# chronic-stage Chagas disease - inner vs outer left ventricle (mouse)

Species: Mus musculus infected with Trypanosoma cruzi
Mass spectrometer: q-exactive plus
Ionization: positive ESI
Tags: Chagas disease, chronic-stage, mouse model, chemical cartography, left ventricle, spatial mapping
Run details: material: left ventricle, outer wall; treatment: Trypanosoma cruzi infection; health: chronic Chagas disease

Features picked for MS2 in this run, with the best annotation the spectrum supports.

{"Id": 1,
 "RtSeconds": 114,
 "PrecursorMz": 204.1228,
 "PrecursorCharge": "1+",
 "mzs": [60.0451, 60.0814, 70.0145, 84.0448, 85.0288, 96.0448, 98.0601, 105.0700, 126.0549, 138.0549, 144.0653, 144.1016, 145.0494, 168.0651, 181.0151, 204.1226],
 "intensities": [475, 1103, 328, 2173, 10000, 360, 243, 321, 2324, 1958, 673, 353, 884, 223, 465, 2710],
 "ion": ["C2H6NO+", "C3H10N+", "", "C4H6NO+", "C4H5O2+", "", "", "", "C6H8NO2+ loss of C3H10O2", "C7H8NO2+ loss of C2H10O2", "C6H10NO3+ loss of C3H8O", "", "C6H9O4+ loss of C3H9N", "", "", "precursor"]}
Assignment: Ion formula C9H18NO4+; adduct and structure open. Likely class: Fatty Acyls. (p = 1.00)

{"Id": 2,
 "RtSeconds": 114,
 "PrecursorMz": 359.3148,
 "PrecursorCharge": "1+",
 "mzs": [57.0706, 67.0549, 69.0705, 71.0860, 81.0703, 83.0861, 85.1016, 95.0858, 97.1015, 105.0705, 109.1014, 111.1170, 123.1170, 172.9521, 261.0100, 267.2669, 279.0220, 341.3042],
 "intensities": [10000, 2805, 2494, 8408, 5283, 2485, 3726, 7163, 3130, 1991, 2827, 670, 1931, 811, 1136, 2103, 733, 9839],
 "ion": ["C4H9+", "C5H7+", "C5H9+", "C5H11+", "C6H9+", "C6H11+", "C6H13+", "C7H11+", "C7H13+", "", "C8H13+", "C8H15+", "C9H15+", "", "", "", "", "C21H41O3+ loss of H2O"]}
Assignment: C21H42O4, seen as [M+H]+: MG 18:0. Compound class: monoacylglycerol.

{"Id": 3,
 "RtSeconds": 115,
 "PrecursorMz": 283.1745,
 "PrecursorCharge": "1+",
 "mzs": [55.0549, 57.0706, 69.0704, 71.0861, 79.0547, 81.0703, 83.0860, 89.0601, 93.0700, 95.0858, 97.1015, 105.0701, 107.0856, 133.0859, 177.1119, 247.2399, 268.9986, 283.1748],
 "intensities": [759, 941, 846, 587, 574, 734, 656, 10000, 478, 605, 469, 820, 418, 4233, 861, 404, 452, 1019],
 "ion": ["", "", "", "", "", "", "", "C4H9O2+", "", "", "", "", "", "", "", "", "", "precursor"]}
Assignment: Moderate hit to Hexaethylene glycol, OCCOCCOCCOCCOCCOCCO; C12H26O7 as [M+H]+. The formula is firmer than the structure. Belongs to Organooxygen compounds.

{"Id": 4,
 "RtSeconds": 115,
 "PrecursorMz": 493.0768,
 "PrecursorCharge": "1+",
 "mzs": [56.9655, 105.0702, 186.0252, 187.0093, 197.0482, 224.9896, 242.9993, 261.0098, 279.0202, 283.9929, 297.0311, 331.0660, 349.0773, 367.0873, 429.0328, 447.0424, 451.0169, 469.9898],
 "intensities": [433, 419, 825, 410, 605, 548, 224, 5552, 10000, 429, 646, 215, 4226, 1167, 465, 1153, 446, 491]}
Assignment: No annotation.

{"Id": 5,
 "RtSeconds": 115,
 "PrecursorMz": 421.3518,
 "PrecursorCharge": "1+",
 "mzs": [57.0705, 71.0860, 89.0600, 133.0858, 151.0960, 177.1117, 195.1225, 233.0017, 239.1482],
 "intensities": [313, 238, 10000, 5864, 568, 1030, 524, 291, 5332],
 "ion": ["", "", "", "", "C6H15O4+", "", "C8H19O5+", "", "C10H23O6+"]}
Assignment: Ion C23H49O6+, likely [M+H]+ of C23H48O6; structure open. Likely class: Organooxygen compounds. (p = 0.99).
Ranked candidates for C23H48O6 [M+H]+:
- 0.16 2-[2-[2-[2-(2-tridecoxyethoxy)ethoxy]ethoxy]ethoxy]ethanol, CCCCCCCCCCCCCOCCOCCOCCOCCOCCO
- 0.08 CCCCCCCCCCCC(C)OCCOCCOCCOCCOCCO (in silico)
- 0.76 none of these

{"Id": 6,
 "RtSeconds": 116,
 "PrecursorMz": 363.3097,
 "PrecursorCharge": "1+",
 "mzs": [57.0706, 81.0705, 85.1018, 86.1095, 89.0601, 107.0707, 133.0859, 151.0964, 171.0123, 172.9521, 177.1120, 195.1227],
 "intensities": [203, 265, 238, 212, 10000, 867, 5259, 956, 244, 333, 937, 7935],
 "ion": ["", "", "", "", "", "C4H11O3+", "", "C6H15O4+", "", "", "", "C8H19O5+"]}
Assignment: Ion C20H43O5+, likely [M+H]+ of C20H42O5; structure open. Likely class: Organooxygen compounds. (p = 0.98).
Ranked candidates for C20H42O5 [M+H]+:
- 0.30 3,6,9,12-Tetraoxatetracosan-1-ol, CCCCCCCCCCCCOCCOCCOCCOCCO
- 0.08 2-[2-[2-(2-dodecan-2-yloxyethoxy)ethoxy]ethoxy]ethanol, CCCCCCCCCCC(C)OCCOCCOCCOCCO
- 0.62 none of these

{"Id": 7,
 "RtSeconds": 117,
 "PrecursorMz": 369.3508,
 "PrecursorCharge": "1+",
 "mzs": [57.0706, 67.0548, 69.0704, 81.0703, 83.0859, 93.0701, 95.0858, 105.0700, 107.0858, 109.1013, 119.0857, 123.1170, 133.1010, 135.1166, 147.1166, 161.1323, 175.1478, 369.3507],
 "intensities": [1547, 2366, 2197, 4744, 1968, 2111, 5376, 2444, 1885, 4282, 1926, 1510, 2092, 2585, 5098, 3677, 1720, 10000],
 "ion": ["C4H9+", "C5H7+", "C5H9+", "C6H9+", "C6H11+", "C7H9+", "C7H11+", "C8H9+", "C8H11+", "C8H13+", "C9H11+", "C9H15+", "", "C10H15+", "C11H15+", "C12H17+", "C13H19+", "precursor"]}
Assignment: Ion formula C27H45+; adduct and structure open. Likely class: Steroids and steroid derivatives. (p = 1.00)

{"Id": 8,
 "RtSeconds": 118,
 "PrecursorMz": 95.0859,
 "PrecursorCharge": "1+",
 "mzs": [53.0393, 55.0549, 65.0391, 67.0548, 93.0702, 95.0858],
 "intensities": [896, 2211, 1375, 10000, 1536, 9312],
 "ion": ["C4H5+ loss of C3H6", "C4H7+ loss of C3H4", "C5H5+ loss of C2H6", "C5H7+ loss of C2H4", "", "precursor"]}
Assignment: Ion formula C7H11+; adduct and structure open. (p = 1.00)

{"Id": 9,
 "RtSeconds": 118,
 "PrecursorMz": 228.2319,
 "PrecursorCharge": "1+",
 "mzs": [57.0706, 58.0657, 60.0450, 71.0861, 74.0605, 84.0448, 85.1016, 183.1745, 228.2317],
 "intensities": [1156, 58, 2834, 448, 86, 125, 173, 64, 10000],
 "ion": ["C4H9+", "", "C2H6NO+", "C5H11+", "", "", "C6H13+", "", "precursor"]}
Assignment: Ion C14H30NO+, likely [M+H]+ of C14H29NO; structure open. (p = 0.93).
Ranked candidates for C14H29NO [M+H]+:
- 0.32 N-dodecylacetamide, CCCCCCCCCCCCNC(C)=O
- 0.68 none of these

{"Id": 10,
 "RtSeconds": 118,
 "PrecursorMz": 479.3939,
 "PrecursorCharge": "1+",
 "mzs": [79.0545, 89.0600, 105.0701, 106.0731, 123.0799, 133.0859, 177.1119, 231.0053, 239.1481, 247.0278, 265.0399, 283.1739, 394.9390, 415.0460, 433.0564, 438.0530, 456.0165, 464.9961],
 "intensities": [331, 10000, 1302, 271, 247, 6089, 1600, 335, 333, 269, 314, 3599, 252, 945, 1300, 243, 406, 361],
 "ion": ["", "", "C8H9+", "", "", "", "", "", "", "", "", "", "", "", "", "", "", ""]}
Assignment: Ion C26H55O7+, likely [M+H]+ of C26H54O7; structure open. Likely class: Organooxygen compounds. (p = 0.95).
Ranked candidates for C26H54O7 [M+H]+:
- 0.29 3,6,9,12,15,18-Hexaoxadotriacontan-1-ol, CCCCCCCCCCCCCCOCCOCCOCCOCCOCCOCCO
- 0.05 CCCCCCCCCCCCC(C)OCCOCCOCCOCCOCCOCCO (in silico)
- 0.66 none of these

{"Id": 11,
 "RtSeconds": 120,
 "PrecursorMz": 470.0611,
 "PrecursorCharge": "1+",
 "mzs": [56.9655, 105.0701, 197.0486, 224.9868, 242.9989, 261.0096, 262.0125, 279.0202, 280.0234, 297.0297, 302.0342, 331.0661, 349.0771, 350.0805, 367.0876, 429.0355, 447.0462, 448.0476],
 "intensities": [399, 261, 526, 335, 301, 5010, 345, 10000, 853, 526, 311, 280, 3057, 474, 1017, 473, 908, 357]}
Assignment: No annotation.

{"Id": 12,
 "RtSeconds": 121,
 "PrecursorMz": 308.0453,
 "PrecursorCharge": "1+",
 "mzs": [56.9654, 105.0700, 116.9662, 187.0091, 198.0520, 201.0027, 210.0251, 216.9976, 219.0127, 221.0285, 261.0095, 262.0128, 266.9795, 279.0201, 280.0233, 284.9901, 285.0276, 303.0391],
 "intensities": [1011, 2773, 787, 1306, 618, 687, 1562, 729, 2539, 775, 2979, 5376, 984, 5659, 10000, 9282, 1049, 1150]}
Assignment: No annotation.

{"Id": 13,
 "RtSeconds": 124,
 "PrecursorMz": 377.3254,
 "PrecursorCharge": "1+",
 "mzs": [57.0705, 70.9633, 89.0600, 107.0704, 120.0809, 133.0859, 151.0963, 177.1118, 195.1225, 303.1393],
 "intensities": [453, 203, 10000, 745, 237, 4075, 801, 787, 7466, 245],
 "ion": ["C4H9+", "", "", "C4H11O3+", "", "", "C6H15O4+", "", "C8H19O5+", ""]}
Assignment: Ion C21H45O5+, likely [M+H]+ of C21H44O5; structure open. Likely class: Organooxygen compounds. (p = 0.98).
Ranked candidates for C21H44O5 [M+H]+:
- 0.46 2-[2-[2-(2-tridecoxyethoxy)ethoxy]ethoxy]ethanol, CCCCCCCCCCCCCOCCOCCOCCOCCO
- 0.03 2-[2-[2-[2-(11-methyldodecoxy)ethoxy]ethoxy]ethoxy]ethanol, CC(C)CCCCCCCCCCOCCOCCOCCOCCO
- 0.51 none of these

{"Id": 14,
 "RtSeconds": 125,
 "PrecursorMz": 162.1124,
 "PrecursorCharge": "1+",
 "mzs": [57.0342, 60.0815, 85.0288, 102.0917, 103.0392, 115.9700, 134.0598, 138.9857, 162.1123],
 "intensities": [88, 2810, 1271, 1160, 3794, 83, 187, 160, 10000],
 "ion": ["", "C3H10N+", "C4H5O2+ loss of C3H11NO", "C5H12NO+ loss of C2H4O2", "C4H7O3+ loss of C3H9N", "", "", "", "precursor"]}
Assignment: Ion formula C7H16NO3+; adduct and structure open. (p = 1.00)

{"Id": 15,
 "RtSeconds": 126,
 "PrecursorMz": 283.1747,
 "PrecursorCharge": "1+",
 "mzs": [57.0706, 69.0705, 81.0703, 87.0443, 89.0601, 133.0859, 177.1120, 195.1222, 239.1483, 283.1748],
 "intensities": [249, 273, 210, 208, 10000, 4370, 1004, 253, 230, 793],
 "ion": ["", "", "", "C4H7O2+", "C4H9O2+ (piece *CCOCCO)", "", "", "C8H19O5+ (piece *OCCOCCOCCOCCO)", "C10H23O6+ loss of C2H4O", "precursor"]}
Assignment: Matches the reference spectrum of Hexaethylene glycol. Formula C12H26O7, ion [M+H]+, structure OCCOCCOCCOCCOCCOCCO. Compound class: Organooxygen compounds.

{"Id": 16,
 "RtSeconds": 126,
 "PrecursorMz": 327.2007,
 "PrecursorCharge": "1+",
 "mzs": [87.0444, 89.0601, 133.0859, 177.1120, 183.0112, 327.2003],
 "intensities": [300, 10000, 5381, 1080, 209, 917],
 "ion": ["", "C4H9O2+", "", "", "", "precursor"]}
Assignment: Ion formula C14H31O8+; adduct and structure open. Likely class: Organooxygen compounds. (p = 1.00)

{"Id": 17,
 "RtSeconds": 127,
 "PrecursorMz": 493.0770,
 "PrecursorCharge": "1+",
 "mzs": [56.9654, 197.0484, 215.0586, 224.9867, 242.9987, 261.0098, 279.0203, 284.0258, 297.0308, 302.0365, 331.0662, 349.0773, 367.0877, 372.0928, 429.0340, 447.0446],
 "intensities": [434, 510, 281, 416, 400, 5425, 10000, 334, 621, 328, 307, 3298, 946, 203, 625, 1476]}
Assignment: No annotation.

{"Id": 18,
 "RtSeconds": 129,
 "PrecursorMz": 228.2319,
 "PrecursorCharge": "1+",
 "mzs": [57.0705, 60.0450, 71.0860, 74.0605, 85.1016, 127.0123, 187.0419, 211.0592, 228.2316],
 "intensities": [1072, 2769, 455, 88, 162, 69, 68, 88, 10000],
 "ion": ["C4H9+", "C2H6NO+", "C5H11+", "", "C6H13+", "", "", "", "precursor"]}
Assignment: Ion C14H30NO+, likely [M+H]+ of C14H29NO; structure open. (p = 0.92).
Ranked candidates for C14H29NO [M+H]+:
- 0.32 N-dodecylacetamide, CCCCCCCCCCCCNC(C)=O
- 0.68 none of these

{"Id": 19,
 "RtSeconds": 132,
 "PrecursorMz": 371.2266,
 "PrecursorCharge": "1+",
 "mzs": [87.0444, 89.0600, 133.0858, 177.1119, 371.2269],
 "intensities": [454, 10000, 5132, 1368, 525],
 "ion": ["C4H7O2+", "C4H9O2+", "", "", "precursor"]}
Assignment: Octaethylene glycol, OCCOCCOCCOCCOCCOCCOCCOCCO or a close isomer (C16H34O9, [M+H]+). Likely class: Organooxygen compounds. (p = 0.93).
Ranked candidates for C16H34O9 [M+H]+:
- 0.46 Octaethylene glycol, OCCOCCOCCOCCOCCOCCOCCOCCO
- 0.54 none of these

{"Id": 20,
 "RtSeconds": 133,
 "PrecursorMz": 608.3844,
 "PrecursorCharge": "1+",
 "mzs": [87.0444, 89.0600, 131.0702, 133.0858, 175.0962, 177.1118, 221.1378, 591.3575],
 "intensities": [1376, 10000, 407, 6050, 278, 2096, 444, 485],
 "ion": ["C4H7O2+", "C4H9O2+", "", "", "", "", "C10H21O5+", ""]}
Assignment: Formula C26H54O14, ion [M+NH4]+. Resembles HO-PEG13-OH (OCCOCCOCCOCCOCCOCCOCCOCCOCCOCCOCCOCCOCCO) but not peak for peak; possibly an isomer.

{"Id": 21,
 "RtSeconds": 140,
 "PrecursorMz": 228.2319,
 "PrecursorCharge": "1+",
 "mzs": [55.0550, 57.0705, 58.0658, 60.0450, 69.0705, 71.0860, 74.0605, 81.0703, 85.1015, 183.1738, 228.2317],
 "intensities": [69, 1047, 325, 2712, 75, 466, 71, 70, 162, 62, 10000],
 "ion": ["", "C4H9+", "C3H8N+", "C2H6NO+", "", "C5H11+", "", "", "C6H13+", "", "precursor"]}
Assignment: Ion C14H30NO+, likely [M+H]+ of C14H29NO; structure open. (p = 0.92).
Ranked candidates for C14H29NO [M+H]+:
- 0.31 N-dodecylacetamide, CCCCCCCCCCCCNC(C)=O
- 0.69 none of these

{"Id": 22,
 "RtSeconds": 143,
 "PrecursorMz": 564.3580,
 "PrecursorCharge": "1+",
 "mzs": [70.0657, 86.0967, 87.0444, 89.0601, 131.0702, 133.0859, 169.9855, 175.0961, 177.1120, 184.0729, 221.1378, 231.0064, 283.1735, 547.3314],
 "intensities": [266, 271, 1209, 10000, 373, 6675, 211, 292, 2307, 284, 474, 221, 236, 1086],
 "ion": ["", "", "C4H7O2+", "C4H9O2+", "C6H11O3+", "", "", "C8H15O4+", "", "", "C10H21O5+", "", "", "C24H51O13+ loss of NH3"]}
Assignment: Formula C24H50O13, ion [M+NH4]+. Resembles dodecaethylene glycol (OCCOCCOCCOCCOCCOCCOCCOCCOCCOCCOCCOCCO) but not peak for peak; possibly an isomer. Class: Organic oxygen compounds / Organooxygen compounds.

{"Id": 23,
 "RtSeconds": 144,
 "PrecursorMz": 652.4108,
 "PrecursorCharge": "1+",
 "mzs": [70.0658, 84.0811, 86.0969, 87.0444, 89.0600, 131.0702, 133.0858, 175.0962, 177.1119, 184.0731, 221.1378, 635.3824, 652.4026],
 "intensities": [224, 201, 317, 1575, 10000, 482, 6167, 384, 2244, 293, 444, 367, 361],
 "ion": ["", "", "", "C4H7O2+", "C4H9O2+", "C6H11O3+", "", "C8H15O4+", "", "", "C10H21O5+", "", ""]}
Assignment: Level 3: C28H58O15 | [M+NH4]+ | HO-PEG14-OH or isomer | C(COCCOCCOCCOCCOCCOCCOCCOCCOCCOCCOCCOCCO)OCCO

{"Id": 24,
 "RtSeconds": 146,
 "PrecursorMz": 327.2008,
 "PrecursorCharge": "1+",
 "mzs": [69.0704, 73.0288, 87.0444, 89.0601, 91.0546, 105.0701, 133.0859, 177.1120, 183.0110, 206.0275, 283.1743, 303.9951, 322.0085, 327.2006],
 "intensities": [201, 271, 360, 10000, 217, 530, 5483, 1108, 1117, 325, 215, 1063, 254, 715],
 "ion": ["", "", "", "C4H9O2+", "", "C8H9+", "", "", "", "", "", "", "", "precursor"]}
Assignment: Ion formula C14H31O8+; adduct and structure open. Likely class: Organooxygen compounds. Possibly formed in the source. (p = 1.00)

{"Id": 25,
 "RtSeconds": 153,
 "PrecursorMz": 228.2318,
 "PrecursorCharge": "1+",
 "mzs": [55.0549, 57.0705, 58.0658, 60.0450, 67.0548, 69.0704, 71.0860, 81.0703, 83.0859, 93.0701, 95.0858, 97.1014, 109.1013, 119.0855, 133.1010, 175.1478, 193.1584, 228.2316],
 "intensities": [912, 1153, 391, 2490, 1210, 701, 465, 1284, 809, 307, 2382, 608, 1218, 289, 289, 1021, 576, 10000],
 "ion": ["C4H7+", "C4H9+", "C3H8N+", "C2H6NO+", "C5H7+", "C5H9+", "C5H11+", "C6H9+", "C6H11+", "C7H9+", "C7H11+", "C7H13+", "C8H13+", "", "", "", "", "precursor"]}
Assignment: Ion formula C14H30NO+; adduct and structure open. (p = 0.99)

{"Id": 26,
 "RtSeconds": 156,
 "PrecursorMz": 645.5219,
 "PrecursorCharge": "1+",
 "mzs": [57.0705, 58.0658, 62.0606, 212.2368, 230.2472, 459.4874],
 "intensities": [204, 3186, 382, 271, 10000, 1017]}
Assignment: No confident match or formula.

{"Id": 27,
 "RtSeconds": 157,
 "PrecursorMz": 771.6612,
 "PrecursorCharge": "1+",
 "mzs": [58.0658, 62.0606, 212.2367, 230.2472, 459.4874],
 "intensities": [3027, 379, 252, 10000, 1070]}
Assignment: No confident match or formula.

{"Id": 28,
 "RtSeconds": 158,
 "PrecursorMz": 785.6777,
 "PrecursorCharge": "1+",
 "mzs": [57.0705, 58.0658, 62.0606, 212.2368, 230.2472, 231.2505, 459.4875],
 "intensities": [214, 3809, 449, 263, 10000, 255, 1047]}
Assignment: Not annotated.

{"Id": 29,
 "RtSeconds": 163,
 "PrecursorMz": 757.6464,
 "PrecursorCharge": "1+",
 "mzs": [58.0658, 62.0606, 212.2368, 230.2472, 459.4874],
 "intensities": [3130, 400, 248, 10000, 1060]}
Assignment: No annotation.
